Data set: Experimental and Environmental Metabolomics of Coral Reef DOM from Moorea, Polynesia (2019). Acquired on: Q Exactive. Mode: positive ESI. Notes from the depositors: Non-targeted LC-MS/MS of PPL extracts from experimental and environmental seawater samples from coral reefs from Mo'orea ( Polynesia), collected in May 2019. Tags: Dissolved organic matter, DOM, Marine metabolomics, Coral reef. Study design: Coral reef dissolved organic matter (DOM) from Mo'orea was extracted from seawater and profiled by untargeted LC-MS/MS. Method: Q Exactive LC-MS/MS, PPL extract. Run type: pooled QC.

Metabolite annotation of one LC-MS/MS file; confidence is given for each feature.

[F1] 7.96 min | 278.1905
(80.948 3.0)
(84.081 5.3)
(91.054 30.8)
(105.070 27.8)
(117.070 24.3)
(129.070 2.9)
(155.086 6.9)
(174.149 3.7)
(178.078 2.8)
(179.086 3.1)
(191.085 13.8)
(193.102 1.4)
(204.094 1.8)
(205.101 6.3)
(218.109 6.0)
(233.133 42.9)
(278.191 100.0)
[M+H]+ of Amitriptyline (C20H23N); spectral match. CN(C)CCC=C1c2ccccc2CCc2ccccc21

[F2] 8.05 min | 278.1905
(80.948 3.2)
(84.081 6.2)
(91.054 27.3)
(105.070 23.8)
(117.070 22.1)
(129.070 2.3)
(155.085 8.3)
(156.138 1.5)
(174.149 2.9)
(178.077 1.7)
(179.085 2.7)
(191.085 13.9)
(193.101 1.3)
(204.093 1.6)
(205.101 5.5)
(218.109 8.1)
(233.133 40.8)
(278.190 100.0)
Neutral formula C20H23N ([M+H]+); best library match Amitriptyline, SMILES c1cccc2c1C(=CCCN(C)C)c1ccccc1CC2.

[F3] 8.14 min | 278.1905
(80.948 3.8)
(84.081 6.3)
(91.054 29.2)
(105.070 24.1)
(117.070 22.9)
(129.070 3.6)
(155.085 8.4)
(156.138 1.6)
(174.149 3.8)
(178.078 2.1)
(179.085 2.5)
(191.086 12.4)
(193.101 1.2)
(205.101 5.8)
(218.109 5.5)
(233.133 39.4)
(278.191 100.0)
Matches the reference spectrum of Amitriptyline. Formula C20H23N, ion [M+H]+, structure CN(C)CCC=C1c2ccccc2CCc2ccccc21.

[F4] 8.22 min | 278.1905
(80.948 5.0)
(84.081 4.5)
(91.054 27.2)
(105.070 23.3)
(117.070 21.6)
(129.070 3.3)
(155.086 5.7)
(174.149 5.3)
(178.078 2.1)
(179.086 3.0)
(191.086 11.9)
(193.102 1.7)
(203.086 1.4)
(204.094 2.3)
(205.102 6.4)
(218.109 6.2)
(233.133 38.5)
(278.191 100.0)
The precursor loses C2H7N (dimethylamine or ethylamine) to 233.133. Characteristic ions: 91.054 benzyl/tropylium. C20H23N, seen as [M+H]+. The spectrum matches Amitriptyline, CN(C)CCC=C1c2ccccc2CCc2ccccc21 (MSI level 2). Belongs to Benzenoids / Dibenzocycloheptenes.

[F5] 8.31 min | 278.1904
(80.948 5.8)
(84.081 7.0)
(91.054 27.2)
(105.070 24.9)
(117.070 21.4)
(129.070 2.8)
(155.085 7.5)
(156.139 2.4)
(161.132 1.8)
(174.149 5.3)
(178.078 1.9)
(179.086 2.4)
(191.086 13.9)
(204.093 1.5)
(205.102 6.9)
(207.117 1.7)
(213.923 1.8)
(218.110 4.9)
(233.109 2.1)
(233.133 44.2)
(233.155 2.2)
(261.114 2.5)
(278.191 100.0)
Peaks explained: 233.133 C18H17+, 191.086 C15H11+, 155.085 C12H11+, 117.070 C9H9+, 105.070 C8H9+, 91.054 C7H7+. Composition C20H24N+; not identified further. Class: Dibenzocycloheptenes. (p = 1.00)

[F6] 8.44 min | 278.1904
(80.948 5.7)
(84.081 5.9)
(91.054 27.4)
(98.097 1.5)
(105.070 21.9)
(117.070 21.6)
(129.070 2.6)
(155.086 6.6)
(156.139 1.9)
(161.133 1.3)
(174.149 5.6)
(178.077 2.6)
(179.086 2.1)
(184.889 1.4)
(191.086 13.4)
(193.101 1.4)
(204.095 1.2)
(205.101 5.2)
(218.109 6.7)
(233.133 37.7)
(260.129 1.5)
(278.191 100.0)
Neutral formula C20H23N ([M+H]+); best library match Amitriptyline, SMILES c1ccc2c(c1)CCc1ccccc1C2=CCCN(C)C. Belongs to Benzenoids / Dibenzocycloheptenes.

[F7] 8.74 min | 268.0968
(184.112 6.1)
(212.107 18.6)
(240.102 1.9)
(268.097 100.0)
Composition C16H14NO3+; not identified further. Class: Coumarins and derivatives. (p = 1.00).
Ranked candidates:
  Coumarin 343, O=C(O)c1cc2cc3c4c(c2oc1=O)CCCN4CCC3 as [M+H-H2O]+ 0.30
  Cc1cc(=O)oc2c1c(=O)n1c3c(cccc23)CCC1 as [M+H]+ 0.04
  not listed 0.66

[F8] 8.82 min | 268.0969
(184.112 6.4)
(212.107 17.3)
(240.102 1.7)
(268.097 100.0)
Peaks explained: 240.102 C15H14NO2+, 212.107 C14H14NO+, 184.112 C13H14N+. Composition C16H14NO3+; not identified further. Class: Coumarins and derivatives. (p = 1.00).
Ranked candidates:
  Coumarin 343, O=C(O)c1cc2cc3c4c(c2oc1=O)CCCN4CCC3 as [M+H-H2O]+ 0.30
  Cc1cc(=O)oc2c1c(=O)n1c3c(cccc23)CCC1 as [M+H]+ 0.04
  not listed 0.66

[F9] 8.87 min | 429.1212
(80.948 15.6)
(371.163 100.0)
No annotation.

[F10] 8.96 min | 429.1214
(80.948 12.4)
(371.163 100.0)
Unknown.

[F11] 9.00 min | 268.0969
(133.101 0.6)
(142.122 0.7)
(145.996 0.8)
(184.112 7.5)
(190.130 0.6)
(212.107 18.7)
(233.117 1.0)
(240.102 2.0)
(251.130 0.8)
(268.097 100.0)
Main product ions: 212.107 C14H14NO+, 184.112 C13H14N+. Composition C16H14NO3+; not identified further. Class: Coumarins and derivatives. (p = 1.00).
Ranked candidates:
  Coumarin 343, O=C(O)c1cc2cc3c4c(c2oc1=O)CCCN4CCC3 as [M+H-H2O]+ 0.30
  Cc1cc(=O)oc2c1c(=O)n1c3c(cccc23)CCC1 as [M+H]+ 0.04
  not listed 0.66

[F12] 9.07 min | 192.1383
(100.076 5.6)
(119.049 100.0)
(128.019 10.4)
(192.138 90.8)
Peaks explained: 119.049 C8H7O+, 100.076 C5H10NO+. Composition C12H18NO+; not identified further. Class: Benzene and substituted derivatives. (p = 1.00)

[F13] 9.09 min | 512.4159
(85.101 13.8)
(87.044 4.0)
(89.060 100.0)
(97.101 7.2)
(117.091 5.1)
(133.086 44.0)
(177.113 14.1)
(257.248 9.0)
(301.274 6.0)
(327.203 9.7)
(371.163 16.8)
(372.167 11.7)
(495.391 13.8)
Composition C26H58NO8+; not identified further. Class: Organooxygen compounds. (p = 0.99)

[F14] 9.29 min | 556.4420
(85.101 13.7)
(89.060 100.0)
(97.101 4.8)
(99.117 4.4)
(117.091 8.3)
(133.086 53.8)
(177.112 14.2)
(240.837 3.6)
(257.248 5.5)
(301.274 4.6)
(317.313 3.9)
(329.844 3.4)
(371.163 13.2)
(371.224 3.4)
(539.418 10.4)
Composition C28H62NO9+; not identified further. Class: Organooxygen compounds. (p = 1.00)

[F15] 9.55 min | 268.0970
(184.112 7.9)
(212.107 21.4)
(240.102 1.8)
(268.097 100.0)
Main product ions: 240.102 C15H14NO2+, 212.107 C14H14NO+, 184.112 C13H14N+. Composition C16H14NO3+; not identified further. Class: Coumarins and derivatives. (p = 1.00).
Ranked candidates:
  Coumarin 343, O=C(O)c1cc2cc3c4c(c2oc1=O)CCCN4CCC3 as [M+H-H2O]+ 0.30
  Cc1cc(=O)oc2c1c(=O)n1c3c(cccc23)CCC1 as [M+H]+ 0.04
  not listed 0.66

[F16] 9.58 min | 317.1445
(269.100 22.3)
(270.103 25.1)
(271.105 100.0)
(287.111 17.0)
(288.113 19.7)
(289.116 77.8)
Not annotated.

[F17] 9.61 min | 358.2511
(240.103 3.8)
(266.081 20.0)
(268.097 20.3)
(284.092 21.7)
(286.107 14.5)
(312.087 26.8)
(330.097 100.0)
No annotation.

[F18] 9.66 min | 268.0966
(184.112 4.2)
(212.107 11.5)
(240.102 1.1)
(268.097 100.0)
Composition C16H14NO3+; not identified further. Class: Coumarins and derivatives. (p = 1.00).
Ranked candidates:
  Coumarin 343, O=C(O)c1cc2cc3c4c(c2oc1=O)CCCN4CCC3 as [M+H-H2O]+ 0.30
  Cc1cc(=O)oc2c1c(=O)n1c3c(cccc23)CCC1 as [M+H]+ 0.04
  not listed 0.66

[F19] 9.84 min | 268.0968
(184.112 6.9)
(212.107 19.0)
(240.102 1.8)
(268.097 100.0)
Composition C16H14NO3+; not identified further. Class: Coumarins and derivatives. (p = 1.00).
Ranked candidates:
  Coumarin 343, O=C(O)c1cc2cc3c4c(c2oc1=O)CCCN4CCC3 as [M+H-H2O]+ 0.30
  Cc1cc(=O)oc2c1c(=O)n1c3c(cccc23)CCC1 as [M+H]+ 0.04
  not listed 0.66

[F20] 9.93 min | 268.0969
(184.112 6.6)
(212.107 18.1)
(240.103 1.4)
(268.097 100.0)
Composition C16H14NO3+; not identified further. Class: Coumarins and derivatives. (p = 1.00).
Ranked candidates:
  Coumarin 343, O=C(O)c1cc2cc3c4c(c2oc1=O)CCCN4CCC3 as [M+H-H2O]+ 0.30
  Cc1cc(=O)oc2c1c(=O)n1c3c(cccc23)CCC1 as [M+H]+ 0.04
  not listed 0.66

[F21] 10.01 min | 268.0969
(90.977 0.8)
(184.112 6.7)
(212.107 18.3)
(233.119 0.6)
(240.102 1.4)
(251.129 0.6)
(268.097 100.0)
Fragment formulas: 212.107 C14H14NO+, 184.112 C13H14N+. Composition C16H14NO3+; not identified further. Class: Coumarins and derivatives. (p = 1.00)

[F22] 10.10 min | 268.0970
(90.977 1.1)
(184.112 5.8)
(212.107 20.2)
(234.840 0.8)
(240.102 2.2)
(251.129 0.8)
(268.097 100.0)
Assigned ions: 240.102 C15H14NO2+, 212.107 C14H14NO+, 184.112 C13H14N+. Composition C16H14NO3+; not identified further. Class: Coumarins and derivatives. (p = 1.00)
